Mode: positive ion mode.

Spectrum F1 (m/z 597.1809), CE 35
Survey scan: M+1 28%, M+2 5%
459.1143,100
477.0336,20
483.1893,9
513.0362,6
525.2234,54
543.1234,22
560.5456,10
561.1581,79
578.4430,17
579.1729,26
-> The ion is C27H33O15+. Retention time: 2125 s.
Peaks:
  459.1143 = C19H23O13+
  561.1581 = C27H29O13+
  579.1729 = C27H31O14+

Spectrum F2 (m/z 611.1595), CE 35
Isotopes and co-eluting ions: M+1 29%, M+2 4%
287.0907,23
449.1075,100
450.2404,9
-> The ion is C27H31O16+. Retention time: 2164 s.
Peaks:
  287.0907 = C16H15O5+
  449.1075 = C21H21O11+

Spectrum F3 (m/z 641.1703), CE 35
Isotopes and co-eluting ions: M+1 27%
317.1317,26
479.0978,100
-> Formula C28H32O17 ([M+H]+), rings plus double bonds: 13. No structure assigned. Retention time: 2222 s.
Peaks:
  317.1317 = C25H17+
  479.0978 = C25H19O10+

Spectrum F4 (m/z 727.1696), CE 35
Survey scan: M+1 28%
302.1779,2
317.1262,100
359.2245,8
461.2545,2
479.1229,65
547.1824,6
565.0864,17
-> Level 4: C23H38N2O22S | [M+H]+. Retention time: 2274 s.
Peaks:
  317.1262 = C11H25O8S+

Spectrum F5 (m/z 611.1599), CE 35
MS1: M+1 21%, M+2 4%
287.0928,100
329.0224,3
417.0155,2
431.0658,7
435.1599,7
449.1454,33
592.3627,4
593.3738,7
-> The ion is C27H31O16+. Retention time: 2488 s.
Peaks:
  287.0928 = C16H15O5+
  431.0658 = C13H19O16+
  449.1454 = C22H25O10+

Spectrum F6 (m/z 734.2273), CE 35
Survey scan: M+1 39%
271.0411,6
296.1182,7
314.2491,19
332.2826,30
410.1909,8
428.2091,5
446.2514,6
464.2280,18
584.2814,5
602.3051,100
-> Ion C33H40BrF3N7O4+; neutral C33H39BrF3N7O4, RDBE 16; structure open. Retention time: 2591 s.
Peaks:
  584.2814 = C29H36F2N7O4+

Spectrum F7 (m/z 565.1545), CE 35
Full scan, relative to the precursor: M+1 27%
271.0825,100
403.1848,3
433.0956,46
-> The ion is C26H29O14+. Retention time: 2710 s.
Peaks:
  271.0825 = C12H15O7+
Candidates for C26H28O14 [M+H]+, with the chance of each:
  11% Schaftoside, O=c1cc(-c2ccc(O)cc2)oc2c(C3OCC(O)C(O)C3O)c(O)c(C3OC(CO)C(O)C(O)C3O)c(O)c12
  4% CC(=O)OCC1OC(OC2=CC(=O)c3c(O)c(C)c(C)c(O)c3C2=O)C(OC(C)=O)C(OC(C)=O)C1OC(C)=O
  85% something else

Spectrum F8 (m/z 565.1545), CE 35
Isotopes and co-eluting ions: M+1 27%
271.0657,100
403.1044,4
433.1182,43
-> The ion is C26H29O14+. Retention time: 2779 s.
Peaks:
  271.0657 = C8H15O10+
Candidates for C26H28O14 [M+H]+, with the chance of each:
  26% Apiin, O=c1cc(-c2ccc(O)cc2)oc2cc(OC3OC(CO)C(O)C(O)C3OC3OCC(O)(CO)C3O)cc(O)c12
  74% something else

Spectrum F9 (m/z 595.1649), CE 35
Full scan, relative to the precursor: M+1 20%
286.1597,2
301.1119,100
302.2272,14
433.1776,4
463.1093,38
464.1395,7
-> The ion is C27H31O15+. Retention time: 2786 s.
Peaks:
  301.1119 = C10H21O10+
  463.1093 = C18H23O14+

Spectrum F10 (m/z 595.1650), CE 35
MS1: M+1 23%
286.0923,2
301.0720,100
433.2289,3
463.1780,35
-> The ion is C27H31O15+. Retention time: 2807 s.
Peaks:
  301.0720 = C16H13O6+
Candidates, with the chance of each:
  5% Peonidin 3-O-sambubioside, COc1cc(-c2[o+]c3cc(O)cc(O)c3cc2OC2OC(CO)C(O)C(O)C2OC2OCC(O)C(O)C2O)ccc1O as [M]+
  4% COc1cc(-c2[o+]c3cc(O)cc(O)c3cc2OC2OC(CO)C(OC3OC(CO)C(O)C3O)C(O)C2O)ccc1O as [M]+
  3% COc1ccc(-c2cc(=O)c3c(O)cc(OC4OC(CO)C(OC5OCC(O)C(O)C5O)C(O)C4O)cc3o2)cc1O as [M+H]+
  88% something else

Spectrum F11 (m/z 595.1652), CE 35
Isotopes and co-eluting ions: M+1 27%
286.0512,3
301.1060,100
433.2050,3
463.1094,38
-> The ion is C27H31O15+. Retention time: 2815 s.
Peaks:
  301.1060 = C17H17O5+
  463.1094 = C18H23O14+

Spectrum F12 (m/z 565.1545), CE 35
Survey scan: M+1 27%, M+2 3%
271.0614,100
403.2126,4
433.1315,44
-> The ion is C26H29O14+. Retention time: 2818 s.
Peaks:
  271.0614 = C15H11O5+
Candidates, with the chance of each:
  27% Apiin, O=c1cc(-c2ccc(O)cc2)oc2cc(OC3OC(CO)C(O)C(O)C3OC3OCC(O)(CO)C3O)cc(O)c12 as [M+H]+
  5% Pelargonidin 3-lathyroside, OCC1OC(Oc2cc3c(O)cc(O)cc3[o+]c2-c2ccc(O)cc2)C(OC2OCC(O)C(O)C2O)C(O)C1O as [M]+
  68% something else

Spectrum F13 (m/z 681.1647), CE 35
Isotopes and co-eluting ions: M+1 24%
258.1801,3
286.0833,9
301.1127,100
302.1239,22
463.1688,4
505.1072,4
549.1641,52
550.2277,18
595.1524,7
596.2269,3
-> Formula only (level 4): C33H33F3N2O6S, [M+K]+. Retention time: 2910 s.
Peaks:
  302.1239 = C11H22F2NO4S+

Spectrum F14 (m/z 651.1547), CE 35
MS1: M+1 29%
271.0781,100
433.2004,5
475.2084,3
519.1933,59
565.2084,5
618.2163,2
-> C32H31F3KN2O5S+ fits the precursor and fragments; [M+K]+ of C32H31F3N2O5S. Structure not assigned. Retention time: 3031 s.

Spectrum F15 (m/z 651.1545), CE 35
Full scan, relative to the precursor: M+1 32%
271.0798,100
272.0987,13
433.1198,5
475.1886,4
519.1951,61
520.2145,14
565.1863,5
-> Best formula C32H31F3N2O5S as [M+K]+; not identified further. Retention time: 3251 s.
Peaks:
  519.1951 = C29H31N2O5S+
  565.1863 = C32H31F2O5S+

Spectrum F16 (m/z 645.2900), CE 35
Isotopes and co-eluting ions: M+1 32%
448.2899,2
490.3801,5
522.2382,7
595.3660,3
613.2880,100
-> Formula C29H47FN8OS2 ([M+K]+), rings plus double bonds: 10. No structure assigned. Retention time: 3606 s.
Peaks:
  613.2880 = C28H46KN8OS2+

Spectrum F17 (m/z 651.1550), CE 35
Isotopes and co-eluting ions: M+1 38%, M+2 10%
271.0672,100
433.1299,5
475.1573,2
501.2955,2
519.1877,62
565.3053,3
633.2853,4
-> C29H31O17+ fits the precursor and fragments; [M+H]+ of C29H30O17. Structure not assigned. Retention time: 3933 s.
Peaks:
  271.0672 = C8H15O10+
  433.1299 = C25H21O7+
  519.1877 = C26H31O11+

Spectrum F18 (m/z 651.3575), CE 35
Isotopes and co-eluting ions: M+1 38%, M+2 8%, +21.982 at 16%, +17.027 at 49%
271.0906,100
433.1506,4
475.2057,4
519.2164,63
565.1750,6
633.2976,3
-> Best formula C37H43FN8O2 as [M+H]+; not identified further. Retention time: 4133 s.
Peaks:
  271.0906 = C20H12F+
  433.1506 = C24H17N8O+
  519.2164 = C30H26FN7O+•

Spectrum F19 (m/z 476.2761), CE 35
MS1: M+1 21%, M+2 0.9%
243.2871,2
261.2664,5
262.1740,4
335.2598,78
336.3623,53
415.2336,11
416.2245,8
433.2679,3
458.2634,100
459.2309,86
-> Level 3: LPE 18:3 | C23H42NO7P | [M+H]+. Double-bond position and branching are not determined. Retention time: 4493 s.

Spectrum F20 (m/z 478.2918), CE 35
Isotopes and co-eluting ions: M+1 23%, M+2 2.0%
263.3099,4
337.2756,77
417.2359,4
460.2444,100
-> LPE 18:2, C23H44NO7P, [M+H]+; lysophosphatidylethanolamine by its class-specific fragments. The chain is known only by its carbons and double bonds. Retention time: 4792 s.

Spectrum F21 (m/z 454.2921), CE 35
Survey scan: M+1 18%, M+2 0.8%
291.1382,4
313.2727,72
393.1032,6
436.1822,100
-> lysophosphatidylethanolamine; LPE 16:0; C21H44NO7P; [M+H]+. Branching and the place of the chain on the backbone are not determined. Retention time: 5013 s.
Peaks:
  313.2727 = C19H37O3+

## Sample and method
Listed for the study as a whole: Petroselinum crispum, blank sample
Instrument: LTQ-FT (Thermo Fisher Scientific)
Sample: treatment: cultivation shelf grown; organism: Petroselinum crispum; tissue: shoot; cultivar: Paramount
Dataset: LC-MS analysis of parsley
